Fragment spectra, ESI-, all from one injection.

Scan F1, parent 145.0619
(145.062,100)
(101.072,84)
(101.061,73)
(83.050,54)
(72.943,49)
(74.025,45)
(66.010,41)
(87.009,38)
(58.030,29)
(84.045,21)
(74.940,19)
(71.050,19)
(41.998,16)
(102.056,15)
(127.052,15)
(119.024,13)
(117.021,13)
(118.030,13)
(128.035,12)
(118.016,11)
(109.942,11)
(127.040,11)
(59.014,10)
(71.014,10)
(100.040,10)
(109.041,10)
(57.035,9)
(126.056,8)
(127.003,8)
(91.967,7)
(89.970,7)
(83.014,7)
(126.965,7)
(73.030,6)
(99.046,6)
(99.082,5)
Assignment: Ion C5H9N2O3-, likely [M-H]- of C5H10N2O3; structure open. RT = 3.2 min Collision energy 30.
Assigned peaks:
- 41.998 = CNO-
- 57.035 = C3H5O- loss of C2H4N2O2
- 58.030 = C2H4NO- loss of C3H5NO2
- 59.014 = C2H3O2- loss of C3H6N2O
- 71.014 = C3H3O2- loss of C2H6N2O
- 71.050 = C4H7O- loss of CH2N2O2
- 73.030 = C3H5O2- loss of C2H4N2O
- 74.025 = C2H4NO2- loss of C3H5NO
- 83.014 = C4H3O2- loss of CH6N2O
- 84.045 = C4H6NO- loss of CH3NO2
- 87.009 = C3H3O3- loss of C2H6N2
- 100.040 = C4H6NO2- loss of CH3NO
- 101.072 = C4H9N2O- loss of CO2
- 102.056 = C4H8NO2- loss of HNCO
- 109.041 = C5H5N2O- loss of 2 H2O
- 127.052 = C5H7N2O2- loss of H2O
- 128.035 = C5H6NO3- loss of NH3
- 145.062 = C5H9N2O3- precursor

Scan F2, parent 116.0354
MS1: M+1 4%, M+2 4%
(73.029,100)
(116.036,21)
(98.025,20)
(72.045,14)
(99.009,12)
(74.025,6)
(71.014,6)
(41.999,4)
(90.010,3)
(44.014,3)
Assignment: Ion C4H6NO3-, likely [M-H]- of C4H7NO3; structure open. RT = 3.2 min Collision energy 30.
Assigned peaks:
- 71.014 = C3H3O2- loss of CH3NO
- 72.045 = C3H6NO- loss of CO2
- 73.029 = C3H5O2- loss of HNCO
- 74.025 = C2H4NO2- loss of C2H2O
- 98.025 = C4H4NO2- loss of H2O
- 99.009 = C4H3O3- loss of NH3
- 116.036 = C4H6NO3- precursor
Possible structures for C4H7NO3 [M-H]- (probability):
- Succinamic acid, NC(=O)CCC(=O)O: 0.20
- other: 0.80

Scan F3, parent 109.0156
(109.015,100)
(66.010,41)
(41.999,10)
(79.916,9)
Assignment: The ion is C3HN4O-. RT = 3.2 min Collision energy 30.
Assigned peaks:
- 41.999 = CNO- loss of C2HN3
- 109.015 = C3HN4O- precursor

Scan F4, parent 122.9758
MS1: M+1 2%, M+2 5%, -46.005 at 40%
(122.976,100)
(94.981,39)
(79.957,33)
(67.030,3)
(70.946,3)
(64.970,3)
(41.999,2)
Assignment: The ion is C2H3O4S-. Class: Organic sulfonic acids and derivatives. RT = 3.2 min Collision energy 30.
Assigned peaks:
- 64.970 = HO2S- loss of C2H2O2
- 94.981 = CH3O3S- loss of CO
- 122.976 = C2H3O4S- precursor

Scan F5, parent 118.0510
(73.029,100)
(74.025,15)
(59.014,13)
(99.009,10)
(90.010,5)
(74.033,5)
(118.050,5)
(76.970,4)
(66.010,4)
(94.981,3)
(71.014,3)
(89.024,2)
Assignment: The ion is C4H8NO3-. RT = 3.3 min Collision energy 30.
Assigned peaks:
- 59.014 = C2H3O2- loss of C2H5NO
- 73.029 = C3H5O2- loss of CH3NO
- 74.025 = C2H4NO2- loss of C2H4O
- 118.050 = C4H8NO3- precursor

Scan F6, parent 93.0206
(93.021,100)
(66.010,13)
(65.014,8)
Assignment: Ion C3HN4-, likely [M-H]- of C3H2N4; structure open. RT = 3.3 min Collision energy 30.
Possible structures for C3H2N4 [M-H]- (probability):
- 2H-triazole-4-carbonitrile, N#Cc1cn[nH]n1: 0.13
- hydrazonomalononitrile, N#CC(C#N)=NN: 0.10
- 1H-1,2,4-triazole-5-carbonitrile, N#Cc1ncn[nH]1: 0.09
- other: 0.68

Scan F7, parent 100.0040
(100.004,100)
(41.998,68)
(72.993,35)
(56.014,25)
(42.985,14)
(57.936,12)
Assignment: The ion is C3H2NO3-. RT = 3.3 min Collision energy 30.
Assigned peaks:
- 41.998 = CNO- loss of C2H2O2
- 56.014 = C2H2NO- loss of CO2
- 72.993 = C2HO3- loss of HCN
- 100.004 = C3H2NO3- precursor

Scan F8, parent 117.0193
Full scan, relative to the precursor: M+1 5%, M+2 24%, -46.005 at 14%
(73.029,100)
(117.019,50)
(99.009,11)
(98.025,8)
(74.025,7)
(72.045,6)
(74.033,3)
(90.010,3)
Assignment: The ion is C4H5O4-. RT = 3.3 min Collision energy 30.
Assigned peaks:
- 73.029 = C3H5O2- loss of CO2
- 99.009 = C4H3O3- loss of H2O
- 117.019 = C4H5O4- precursor

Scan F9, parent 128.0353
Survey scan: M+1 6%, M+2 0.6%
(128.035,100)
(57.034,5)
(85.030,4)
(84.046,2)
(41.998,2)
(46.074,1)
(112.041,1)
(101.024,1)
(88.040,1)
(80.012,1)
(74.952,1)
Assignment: The ion is C5H6NO3-. RT = 3.3 min Collision energy 30.
Assigned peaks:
- 41.998 = CNO- loss of C4H6O2
- 57.034 = C3H5O- loss of C2HNO2
- 84.046 = C4H6NO- loss of CO2
- 85.030 = C4H5O2- loss of HNCO
- 101.024 = C4H5O3- loss of HCN
- 128.035 = C5H6NO3- precursor

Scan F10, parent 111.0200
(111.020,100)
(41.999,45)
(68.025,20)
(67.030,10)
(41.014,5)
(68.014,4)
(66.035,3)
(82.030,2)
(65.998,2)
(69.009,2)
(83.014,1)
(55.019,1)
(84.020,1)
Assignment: Ion C4H3N2O2-, likely [M-H]- of C4H4N2O2; structure open. RT = 3.3 min Collision energy 30.
Assigned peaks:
- 41.999 = CNO- loss of C3H3NO
- 65.998 = C3NO- loss of CH3NO
- 67.030 = C3H3N2- loss of CO2
- 68.014 = C3H2NO- loss of HNCO
- 111.020 = C4H3N2O2- precursor
Possible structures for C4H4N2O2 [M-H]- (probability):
- Uracil, O=c1cc[nH]c(=O)[nH]1: 0.19
- 4-hydroxy-1H-pyrimidin-6-one, O=c1cc(O)nc[nH]1: 0.11
- other: 0.70

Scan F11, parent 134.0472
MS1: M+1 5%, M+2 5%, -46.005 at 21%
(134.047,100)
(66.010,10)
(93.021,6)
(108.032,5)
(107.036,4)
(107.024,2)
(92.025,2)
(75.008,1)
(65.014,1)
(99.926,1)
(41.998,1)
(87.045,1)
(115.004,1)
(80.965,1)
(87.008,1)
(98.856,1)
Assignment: The ion is C5H4N5-. RT = 3.3 min Collision energy 30.
Assigned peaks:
- 65.014 = C3HN2- loss of C2H3N3
- 92.025 = C4H2N3- loss of CH2N2
- 107.036 = C4H3N4- loss of HCN
- 134.047 = C5H4N5- precursor

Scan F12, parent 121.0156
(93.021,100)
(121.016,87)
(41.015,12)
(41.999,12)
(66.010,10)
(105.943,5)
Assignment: The ion is C4HN4O-. RT = 3.3 min Collision energy 30.

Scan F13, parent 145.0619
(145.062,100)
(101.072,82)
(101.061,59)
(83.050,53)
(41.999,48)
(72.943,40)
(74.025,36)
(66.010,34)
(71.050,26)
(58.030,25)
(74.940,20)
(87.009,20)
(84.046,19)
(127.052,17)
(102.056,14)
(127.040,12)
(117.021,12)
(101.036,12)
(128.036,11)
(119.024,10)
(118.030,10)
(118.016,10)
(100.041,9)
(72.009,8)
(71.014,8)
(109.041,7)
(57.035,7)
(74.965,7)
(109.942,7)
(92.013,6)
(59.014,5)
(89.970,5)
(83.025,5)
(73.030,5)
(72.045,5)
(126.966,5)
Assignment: Ion C5H9N2O3-, likely [M-H]- of C5H10N2O3; structure open. RT = 3.3 min Collision energy 30.
Assigned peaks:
- 41.999 = CNO-
- 57.035 = C3H5O- loss of C2H4N2O2
- 58.030 = C2H4NO- loss of C3H5NO2
- 59.014 = C2H3O2- loss of C3H6N2O
- 71.014 = C3H3O2- loss of C2H6N2O
- 71.050 = C4H7O- loss of CH2N2O2
- 72.009 = C2H2NO2- loss of C3H7NO
- 72.045 = C3H6NO- loss of C2H3NO2
- 73.030 = C3H5O2- loss of C2H4N2O
- 74.025 = C2H4NO2- loss of C3H5NO
- 83.025 = C3H3N2O- loss of C2H6O2
- 84.046 = C4H6NO- loss of CH3NO2
- 87.009 = C3H3O3- loss of C2H6N2
- 100.041 = C4H6NO2- loss of CH3NO
- 101.036 = C3H5N2O2- loss of C2H4O
- 101.072 = C4H9N2O- loss of CO2
- 102.056 = C4H8NO2- loss of HNCO
- 109.041 = C5H5N2O- loss of 2 H2O
- 127.052 = C5H7N2O2- loss of H2O
- 128.036 = C5H6NO3- loss of NH3
- 145.062 = C5H9N2O3- precursor
Possible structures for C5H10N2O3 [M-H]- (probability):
- Glutamine, NC(=O)CCC(N)C(=O)O: 0.45
- Ala-gly, CC(N)C(=O)NCC(=O)O: 0.17
- Hydroxypiperazic acid, O=C(O)N1CCNCC1O: 0.03
- other: 0.35

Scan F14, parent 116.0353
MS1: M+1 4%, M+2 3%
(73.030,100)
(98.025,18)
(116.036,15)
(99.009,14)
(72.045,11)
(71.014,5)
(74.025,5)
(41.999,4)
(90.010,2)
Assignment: Ion C4H6NO3-, likely [M-H]- of C4H7NO3; structure open. RT = 3.3 min Collision energy 30.
Assigned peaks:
- 41.999 = CNO- loss of C3H6O2
- 71.014 = C3H3O2- loss of CH3NO
- 72.045 = C3H6NO- loss of CO2
- 73.030 = C3H5O2- loss of HNCO
- 74.025 = C2H4NO2- loss of C2H2O
- 98.025 = C4H4NO2- loss of H2O
- 99.009 = C4H3O3- loss of NH3
- 116.036 = C4H6NO3- precursor
Possible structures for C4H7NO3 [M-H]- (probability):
- Succinamic acid, NC(=O)CCC(=O)O: 0.20
- other: 0.80

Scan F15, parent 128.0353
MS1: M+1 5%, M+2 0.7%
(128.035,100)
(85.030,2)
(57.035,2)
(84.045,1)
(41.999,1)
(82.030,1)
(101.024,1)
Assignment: The ion is C5H6NO3-. RT = 3.3 min Collision energy 30.
Assigned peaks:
- 41.999 = CNO- loss of C4H6O2
- 57.035 = C3H5O- loss of C2HNO2
- 82.030 = C4H4NO- loss of CH2O2
- 84.045 = C4H6NO- loss of CO2
- 85.030 = C4H5O2- loss of HNCO
- 101.024 = C4H5O3- loss of HCN
- 128.035 = C5H6NO3- precursor

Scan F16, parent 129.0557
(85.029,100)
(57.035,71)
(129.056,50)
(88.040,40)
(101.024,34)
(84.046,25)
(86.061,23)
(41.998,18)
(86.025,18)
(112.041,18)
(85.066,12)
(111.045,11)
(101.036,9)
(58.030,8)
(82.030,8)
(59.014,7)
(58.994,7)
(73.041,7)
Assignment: The ion is C6H9O3-. RT = 3.3 min Collision energy 30.
Assigned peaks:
- 57.035 = C3H5O- loss of C3H4O2
- 59.014 = C2H3O2- loss of C4H6O
- 85.029 = C4H5O2- loss of C2H4O
- 85.066 = C5H9O- loss of CO2
- 101.024 = C4H5O3- loss of C2H4
- 111.045 = C6H7O2- loss of H2O
- 129.056 = C6H9O3- precursor

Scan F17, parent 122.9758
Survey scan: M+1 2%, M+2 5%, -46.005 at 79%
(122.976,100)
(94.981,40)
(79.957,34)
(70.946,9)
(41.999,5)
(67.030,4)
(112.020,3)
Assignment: The ion is C2H3O4S-. RT = 3.3 min Collision energy 30.
Assigned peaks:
- 94.981 = CH3O3S- loss of CO
- 122.976 = C2H3O4S- precursor

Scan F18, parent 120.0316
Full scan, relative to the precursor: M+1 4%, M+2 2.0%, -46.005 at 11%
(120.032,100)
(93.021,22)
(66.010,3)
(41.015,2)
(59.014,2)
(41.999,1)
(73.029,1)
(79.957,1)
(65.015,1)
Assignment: The ion is C4H2N5-. RT = 3.3 min Collision energy 30.

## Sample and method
Instrument: Thermo Orbitrap Exploris 120
Preparation in this study: Cells scraped in cold 80% methanol, sonicated, dried under nitrogen, reconstituted; HILIC (BEH Amide) negative-mode Orbitrap Exploris 120, m/z 70-1050, MS2 HCD; pooled QC injected every 10 runs.
Sample metadata: run type: pooled QC; chromatography: HILIC; ACQUITY UPLC BEH Amide (150 x 2.1 mm, 1.7 μm); material: Tumor cells
Project: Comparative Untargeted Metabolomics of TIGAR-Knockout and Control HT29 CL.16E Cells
